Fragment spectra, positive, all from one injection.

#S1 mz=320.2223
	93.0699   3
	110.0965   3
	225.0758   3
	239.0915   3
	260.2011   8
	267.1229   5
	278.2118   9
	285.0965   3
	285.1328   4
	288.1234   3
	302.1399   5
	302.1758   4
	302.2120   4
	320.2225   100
Ion formula C19H30NO3+; adduct and structure open. Confidence 0.99. Elutes at 262 s.
Fragment ions: 320.2225 C19H30NO3+ (precursor); 302.2120 C19H28NO2+ (loss of H2O); 278.2118 C17H28NO2+ (loss of C2H2O); 260.2011 C17H26NO+ (loss of C2H4O2); 110.0965 C7H12N+; 93.0699 C7H9+

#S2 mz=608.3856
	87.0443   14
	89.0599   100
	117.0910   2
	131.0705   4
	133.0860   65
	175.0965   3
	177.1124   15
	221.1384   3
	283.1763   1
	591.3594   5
[M+NH4]+ of C26H54O14. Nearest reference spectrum HO-PEG13-OH, OCCOCCOCCOCCOCCOCCOCCOCCOCCOCCOCCOCCOCCO; the fit is partial, so an isomer is as likely. Elutes at 262 s.
Fragment ions: 221.1384 C10H21O5+; 177.1124 C8H17O4+; 133.0860 C6H13O3+; 117.0910 C6H13O2+; 89.0599 C4H9O2+; 87.0443 C4H7O2+

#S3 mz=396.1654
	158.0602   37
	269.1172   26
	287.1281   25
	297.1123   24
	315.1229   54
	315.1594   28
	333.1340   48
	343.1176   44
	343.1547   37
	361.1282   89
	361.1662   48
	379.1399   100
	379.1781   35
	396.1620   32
Ion formula C19H26NO8+; adduct and structure open. Confidence 0.99. Elutes at 263 s.
Fragment ions: 396.1620 C19H26NO8+ (precursor); 379.1399 C19H23O8+ (loss of NH3); 361.1282 C19H21O7+ (loss of H2O + NH3); 343.1176 C19H19O6+ (loss of 2 H2O + NH3); 333.1340 C18H21O6+ (loss of CH5NO2); 315.1229 C18H19O5+ (loss of CH7NO3); 297.1123 C18H17O4+ (loss of CH9NO4); 287.1281 C17H19O4+ (loss of C2H7NO4); 269.1172 C17H17O3+ (loss of C2H9NO5); 158.0602 C10H8NO+

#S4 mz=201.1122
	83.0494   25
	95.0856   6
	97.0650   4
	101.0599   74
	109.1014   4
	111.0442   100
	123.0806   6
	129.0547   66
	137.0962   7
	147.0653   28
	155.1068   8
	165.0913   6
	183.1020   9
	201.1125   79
Ion formula C10H17O4+; adduct and structure open. Confidence 1.00. Elutes at 265 s.
Fragment ions: 201.1125 C10H17O4+ (precursor); 183.1020 C10H15O3+ (loss of H2O); 165.0913 C10H13O2+ (loss of 2 H2O); 155.1068 C9H15O2+ (loss of CH2O2); 147.0653 C6H11O4+ (loss of C4H6); 137.0962 C9H13O+ (loss of CH2O2 + H2O); 129.0547 C6H9O3+ (loss of C4H8O); 123.0806 C8H11O+ (loss of C2H6O3); 111.0442 C6H7O2+ (loss of C4H10O2); 101.0599 C5H9O2+ (loss of C5H8O2); 97.0650 C6H9O+ (loss of C4H8O3); 95.0856 C7H11+ (loss of C3H6O4); 83.0494 C5H7O+ (loss of C5H10O3)

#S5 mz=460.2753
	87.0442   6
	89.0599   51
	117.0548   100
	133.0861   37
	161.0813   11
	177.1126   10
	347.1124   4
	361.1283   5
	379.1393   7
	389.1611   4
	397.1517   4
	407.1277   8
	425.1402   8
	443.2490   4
C19H42NO11+; most likely C19H38O11 as [M+NH4]+. No structure assigned. Class: Carboxylic acids and derivatives. Confidence 0.99. Elutes at 267 s.
Fragment ions: 443.2490 C19H39O11+ (loss of NH3); 177.1126 C8H17O4+; 161.0813 C7H13O4+; 133.0861 C6H13O3+; 117.0548 C5H9O3+; 89.0599 C4H9O2+; 87.0442 C4H7O2+
Candidates for C19H38O11 [M+NH4]+, with the chance of each: COC(=O)COCCOCCOCCOCCOCCOCCOCCOCCO (0.23); O=C(O)CCOCCOCCOCCOCCOCCOCCOCCOCCO (0.07); something else (0.70)

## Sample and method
Source given for the study: Ocean Environmental Samples
Mass spectrometer: Q Exactive
Method: Q Exactive
Dataset: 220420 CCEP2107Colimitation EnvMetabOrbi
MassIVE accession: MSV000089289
